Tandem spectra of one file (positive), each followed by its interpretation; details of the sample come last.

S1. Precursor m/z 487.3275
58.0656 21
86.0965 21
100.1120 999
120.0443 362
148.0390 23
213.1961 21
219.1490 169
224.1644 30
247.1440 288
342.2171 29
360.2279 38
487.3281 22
C27H43N4O4+; most likely C27H42N4O4 as [M+H]+. No structure assigned. It comes off at 6.0 min.

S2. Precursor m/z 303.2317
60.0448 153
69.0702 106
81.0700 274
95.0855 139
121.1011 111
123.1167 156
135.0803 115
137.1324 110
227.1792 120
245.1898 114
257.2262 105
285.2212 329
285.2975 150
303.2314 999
The ion is C20H31O2+. It comes off at 6.2 min.

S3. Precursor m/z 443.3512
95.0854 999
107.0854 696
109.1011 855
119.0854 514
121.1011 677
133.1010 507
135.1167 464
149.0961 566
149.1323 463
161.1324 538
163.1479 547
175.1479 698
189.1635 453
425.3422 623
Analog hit: Soyaspongenol C | CC1(C)C=CC2(C)CCC3(C)C(=CCC4C5(C)CCC(O)C(C)(CO)C5CCC43C)C2C1 | [M+H]+ | delta +1.9793 | +O -CH2. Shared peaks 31, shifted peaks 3. Likely C29H46O3, observed as [M+H]+. Treat the relationship as a lead only. It comes off at 6.1 min.

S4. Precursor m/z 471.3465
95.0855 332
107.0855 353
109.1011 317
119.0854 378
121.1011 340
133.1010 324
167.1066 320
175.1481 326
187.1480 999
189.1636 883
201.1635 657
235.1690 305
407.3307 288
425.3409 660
The ion is C30H47O4+. It comes off at 6.3 min.

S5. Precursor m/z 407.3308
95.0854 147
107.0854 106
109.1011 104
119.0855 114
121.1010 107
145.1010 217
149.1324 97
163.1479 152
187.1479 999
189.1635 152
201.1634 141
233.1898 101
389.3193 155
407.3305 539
Fragment formulas: 389.3193 C29H41+, 187.1479 C14H19+, 145.1010 C11H13+. The ion is C29H43O+. It comes off at 6.3 min.

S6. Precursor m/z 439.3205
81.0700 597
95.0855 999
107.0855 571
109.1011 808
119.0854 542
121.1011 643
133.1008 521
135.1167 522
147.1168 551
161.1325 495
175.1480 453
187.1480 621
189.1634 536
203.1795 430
Fragment formulas: 109.1011 C8H13+, 95.0855 C7H11+. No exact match. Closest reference: enoxolone, CC1(C(=O)O)CCC2(C)CCC3(C)C(=CC(=O)C4C5(C)CCC(O)C(C)(C)C5CCC43C)C2C1 ([M+H-H2O]+ 453.3363), shifted by -14.0157 (-CH2). (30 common, 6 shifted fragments) That gives C29H43O3+. The scaffold is a hypothesis. It comes off at 6.4 min.

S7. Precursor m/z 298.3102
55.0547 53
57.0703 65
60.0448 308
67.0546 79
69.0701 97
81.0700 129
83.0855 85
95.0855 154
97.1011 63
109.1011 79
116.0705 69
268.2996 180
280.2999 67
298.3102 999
Main product ions: 268.2996 C18H38N+, 60.0448 C2H6NO+. The ion is C19H40NO+. It comes off at 6.4 min.

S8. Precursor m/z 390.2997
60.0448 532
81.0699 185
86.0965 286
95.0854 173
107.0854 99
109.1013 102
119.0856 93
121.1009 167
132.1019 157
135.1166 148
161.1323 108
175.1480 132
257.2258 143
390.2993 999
C24H40NO3+; most likely C24H39NO3 as [M+H]+. No structure assigned. It comes off at 5.9 min.

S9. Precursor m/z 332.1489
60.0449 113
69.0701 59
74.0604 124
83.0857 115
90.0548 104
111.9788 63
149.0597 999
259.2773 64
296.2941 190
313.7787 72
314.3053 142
The ion is C18H22NO5+. It comes off at 5.8 min.

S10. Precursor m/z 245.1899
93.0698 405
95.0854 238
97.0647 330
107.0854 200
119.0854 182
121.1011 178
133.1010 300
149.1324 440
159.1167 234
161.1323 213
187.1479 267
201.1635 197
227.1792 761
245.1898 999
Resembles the [M+H-H2O]+ spectrum of FA 18:3 (m/z 261.2213); the precursor differs by -CH4. 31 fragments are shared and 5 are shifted. That gives C17H25O+. Treat the relationship as a lead only. It comes off at 6.5 min.

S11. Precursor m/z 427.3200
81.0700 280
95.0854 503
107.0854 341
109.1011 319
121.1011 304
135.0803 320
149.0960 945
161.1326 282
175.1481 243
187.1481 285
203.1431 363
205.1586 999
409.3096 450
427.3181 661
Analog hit: Asiatic Acid | CC1CCC2(C(=O)O)CCC3(C)C(=CCC4C5(C)CC(O)C(O)C(C)(CO)C5CCC43C)C2C1C | [M+H-H2O]+ | delta -44.0262 | -C2H4O. (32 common, 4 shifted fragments) That gives C28H43O3+. The formula is firmer than the structure. It comes off at 6.1 min.

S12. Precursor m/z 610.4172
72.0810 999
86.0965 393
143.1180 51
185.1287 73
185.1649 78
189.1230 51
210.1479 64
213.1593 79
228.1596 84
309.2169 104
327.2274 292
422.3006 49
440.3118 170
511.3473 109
Assigned ions: 440.3118 C23H42N3O5+, 327.2274 C17H31N2O4+, 86.0965 C5H12N+, 72.0810 C4H10N+. C31H56N5O7+; most likely C31H55N5O7 as [M+H]+. No structure assigned. It comes off at 6.2 min.
Structure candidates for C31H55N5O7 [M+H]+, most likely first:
  0.13 CCCCCCCC1CC(=O)NCC(=O)NC(C(C)C)C(=O)NC(CC(C)C)C(=O)NC(C)C(=O)NC(C(C)C)C(=O)O1
  0.87 none of these

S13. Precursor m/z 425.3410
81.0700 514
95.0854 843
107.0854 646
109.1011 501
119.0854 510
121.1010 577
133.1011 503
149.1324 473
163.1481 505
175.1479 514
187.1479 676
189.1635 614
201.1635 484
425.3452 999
No confident match or formula. It comes off at 6.4 min.

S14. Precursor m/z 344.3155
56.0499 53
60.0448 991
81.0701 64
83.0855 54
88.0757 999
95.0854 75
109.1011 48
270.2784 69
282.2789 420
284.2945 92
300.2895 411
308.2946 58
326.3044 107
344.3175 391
The ion is C20H42NO3+. It comes off at 6.3 min.
Structure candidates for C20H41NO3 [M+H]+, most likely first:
  0.39 4-(hydroxymethyl)-2-methyl-6-tetradecyl-1,3-oxazinan-5-ol, CCCCCCCCCCCCCCC1OC(C)NC(CO)C1O
  0.61 none of these

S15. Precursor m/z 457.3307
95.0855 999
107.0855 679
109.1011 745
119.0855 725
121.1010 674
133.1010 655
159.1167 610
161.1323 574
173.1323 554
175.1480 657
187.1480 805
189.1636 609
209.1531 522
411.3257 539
Fragments: 187.1480 C14H19+, 119.0855 C9H11+, 109.1011 C8H13+, 95.0855 C7H11+. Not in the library, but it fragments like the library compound (CC(=CCCC(C)C1CCC2(C)C3=CCC4C(C)(C)C(=O)CCC4(C)C3CCC12C)C(=O)O) offset by +1.9793 = +O -CH2. (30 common, 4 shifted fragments) Formula C29H44O4, [M+H]+. Treat the relationship as a lead only. It comes off at 5.8 min.

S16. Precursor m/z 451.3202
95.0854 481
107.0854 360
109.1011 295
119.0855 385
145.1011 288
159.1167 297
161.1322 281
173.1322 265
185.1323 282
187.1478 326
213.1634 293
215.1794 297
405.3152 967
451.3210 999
Assigned ions: 405.3152 C29H41O+, 187.1478 C14H19+, 159.1167 C12H15+, 119.0855 C9H11+, 107.0854 C8H11+, 95.0854 C7H11+. The ion is C30H43O3+. It comes off at 5.9 min.

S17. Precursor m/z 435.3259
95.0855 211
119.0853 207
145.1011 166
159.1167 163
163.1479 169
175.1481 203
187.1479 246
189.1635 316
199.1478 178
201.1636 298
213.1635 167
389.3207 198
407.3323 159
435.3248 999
Peaks explained: 201.1636 C15H21+, 189.1635 C14H21+, 187.1479 C14H19+. The ion is C30H43O2+. Likely class: Prenol lipids. It comes off at 6.3 min.

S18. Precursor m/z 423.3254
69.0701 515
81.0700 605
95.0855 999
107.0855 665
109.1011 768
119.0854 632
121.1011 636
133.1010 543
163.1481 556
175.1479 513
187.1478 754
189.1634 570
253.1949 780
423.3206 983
No annotation. It comes off at 6.4 min.

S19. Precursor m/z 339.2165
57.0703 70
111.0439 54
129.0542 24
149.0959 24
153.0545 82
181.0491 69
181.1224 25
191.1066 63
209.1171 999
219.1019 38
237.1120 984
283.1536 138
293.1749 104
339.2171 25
Assigned ions: 283.1536 C15H23O5+, 237.1120 C13H17O4+, 209.1171 C12H17O3+. C19H31O5+; most likely C19H30O5 as [M+H]+. No structure assigned. It comes off at 6.4 min.

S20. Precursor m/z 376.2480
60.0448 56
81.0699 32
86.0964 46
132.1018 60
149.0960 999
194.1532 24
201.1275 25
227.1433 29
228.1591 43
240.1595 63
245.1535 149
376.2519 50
The ion is C22H34NO4+. It comes off at 6.2 min.

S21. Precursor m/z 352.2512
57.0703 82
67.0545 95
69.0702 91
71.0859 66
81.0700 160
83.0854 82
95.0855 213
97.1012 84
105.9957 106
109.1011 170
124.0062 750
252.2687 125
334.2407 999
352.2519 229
C17H38NO4S+; most likely C17H37NO4S as [M+H]+. No structure assigned. It comes off at 5.7 min.
Structure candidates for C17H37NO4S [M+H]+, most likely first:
  0.30 Capnine, CC(C)CCCCCCCCCCCC(O)C(N)CS(=O)(=O)O
  0.08 CCCCCCCCCCCCCCC(O)C(N)CS(=O)(=O)O (in silico)
  0.62 none of these

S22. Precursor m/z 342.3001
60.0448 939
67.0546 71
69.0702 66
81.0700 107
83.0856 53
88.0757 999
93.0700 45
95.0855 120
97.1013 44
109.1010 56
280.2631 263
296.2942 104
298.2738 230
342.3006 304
Fragment formulas: 280.2631 C18H34NO+, 88.0757 C4H10NO+, 60.0448 C2H6NO+. Best ion formula, uncertain: C20H40NO3+. It comes off at 6.0 min.

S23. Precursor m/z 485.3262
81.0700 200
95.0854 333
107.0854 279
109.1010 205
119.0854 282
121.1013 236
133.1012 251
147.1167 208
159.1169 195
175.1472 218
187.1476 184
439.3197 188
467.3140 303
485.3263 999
Fragments: 467.3140 C30H43O4+, 119.0854 C9H11+, 95.0854 C7H11+. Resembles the [M+H-H2O]+ spectrum of enoxolone (CC1(C(=O)O)CCC2(C)CCC3(C)C(=CC(=O)C4C5(C)CCC(O)C(C)(C)C5CCC43C)C2C1, m/z 453.3363); the precursor differs by +O2. (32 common, 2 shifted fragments) Ion formula C30H45O5+. Reads as two more oxygens. The formula is firmer than the structure. It comes off at 6.1 min.

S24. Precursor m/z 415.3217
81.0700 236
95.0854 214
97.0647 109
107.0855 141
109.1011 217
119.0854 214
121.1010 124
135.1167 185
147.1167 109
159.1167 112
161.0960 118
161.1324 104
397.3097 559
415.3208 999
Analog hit: cholestan-6-oxo-3,5-diol (LMST01010126) | CC(C)CCCC(C)C1CCC2C3CC(=O)C4(O)CC(O)CCC4(C)C3CCC12C | [M+H-H2O]+ | delta +13.9793 | +O -H2. (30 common, 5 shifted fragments) Ion formula C27H43O3+. Most simply CH2 oxidized to a carbonyl, position undetermined. The link is tentative. It comes off at 6.4 min.

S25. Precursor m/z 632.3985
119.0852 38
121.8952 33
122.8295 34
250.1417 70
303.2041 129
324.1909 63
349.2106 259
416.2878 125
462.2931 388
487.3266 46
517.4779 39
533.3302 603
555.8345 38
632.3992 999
C31H55N5NaO7+; most likely C31H55N5O7 as [M+Na]+. No structure assigned. It comes off at 6.2 min.
Structure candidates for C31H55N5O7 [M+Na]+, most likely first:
  0.16 CCCCCCCC1CC(=O)NCC(=O)NC(C(C)C)C(=O)NC(CC(C)C)C(=O)NC(C)C(=O)NC(C(C)C)C(=O)O1
  0.03 CCC(C)C1NC(=O)C(CC(C)C)OC(=O)C(C(C)C)NC(=O)C(C)NC(=O)C(C(C)CC)NC(=O)C(C(C)C)NC1=O (in silico)
  0.03 CCCCCC(C)C1CC(=O)NCC(=O)NC(C(C)C)C(=O)NC(CC(C)C)C(=O)NC(C)C(=O)NC(C(C)C)C(=O)O1 (in silico)
  0.78 none of these

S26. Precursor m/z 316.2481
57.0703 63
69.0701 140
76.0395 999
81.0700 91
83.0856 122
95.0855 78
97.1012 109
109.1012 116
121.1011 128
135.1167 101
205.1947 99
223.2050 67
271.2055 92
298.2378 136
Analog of 3-hydroxytetradecanoyl glycine (CCCCCCCCCCCC(O)CC(=O)NCC(=O)O); mass difference +14.0157, +CH2. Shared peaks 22, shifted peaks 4. Likely C17H33NO4, observed as [M+H]+. Most simply one more CH2 (methylated form or homolog), position undetermined. It comes off at 6.2 min.

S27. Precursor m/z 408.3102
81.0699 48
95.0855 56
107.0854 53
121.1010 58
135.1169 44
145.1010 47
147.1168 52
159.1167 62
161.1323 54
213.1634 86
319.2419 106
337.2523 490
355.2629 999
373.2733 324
The ion is C24H42NO4+. Likely class: Steroids and steroid derivatives. It comes off at 5.8 min.

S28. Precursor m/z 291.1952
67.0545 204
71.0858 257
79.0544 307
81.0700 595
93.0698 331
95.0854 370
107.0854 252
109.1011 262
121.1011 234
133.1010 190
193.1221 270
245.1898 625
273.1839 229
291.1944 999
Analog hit: FA 18:3;O | [M+H-H2O]+ | delta +13.9793 | +O -H2. 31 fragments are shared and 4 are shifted. Ion formula C18H27O3+. Suggests CH2 oxidized to a carbonyl. Treat the relationship as a lead only. It comes off at 6.4 min.

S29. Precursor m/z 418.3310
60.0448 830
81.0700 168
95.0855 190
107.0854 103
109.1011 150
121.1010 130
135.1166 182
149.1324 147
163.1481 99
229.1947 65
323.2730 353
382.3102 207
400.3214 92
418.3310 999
Fragments: 323.2730 C24H35+, 135.1166 C10H15+, 95.0855 C7H11+, 60.0448 C2H6NO+. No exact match. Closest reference: Lithocholyl Ethanolamine, CC(CCC(=O)NCCO)C1CCC2C3CCC4CC(O)CCC4(C)C3CCC12C ([M+H]+ 420.3472), shifted by -2.0157 (-H2). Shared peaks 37, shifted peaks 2. Ion C26H44NO3+, neutral C26H43NO3. Probably two fewer hydrogens (one more ring or double bond); the site is not known. The formula is firmer than the structure. It comes off at 6.5 min.

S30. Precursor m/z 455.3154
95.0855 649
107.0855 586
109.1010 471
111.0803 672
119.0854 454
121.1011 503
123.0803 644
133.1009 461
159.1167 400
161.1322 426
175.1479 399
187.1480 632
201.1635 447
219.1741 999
Peaks explained: 219.1741 C15H23O+, 187.1480 C14H19+, 123.0803 C8H11O+, 111.0803 C7H11O+, 107.0855 C8H11+, 95.0855 C7H11+. The ion is C29H43O4+. It comes off at 6.2 min.

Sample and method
Source given for the study: environmental samples
MS platform: Q Exactive
Preparation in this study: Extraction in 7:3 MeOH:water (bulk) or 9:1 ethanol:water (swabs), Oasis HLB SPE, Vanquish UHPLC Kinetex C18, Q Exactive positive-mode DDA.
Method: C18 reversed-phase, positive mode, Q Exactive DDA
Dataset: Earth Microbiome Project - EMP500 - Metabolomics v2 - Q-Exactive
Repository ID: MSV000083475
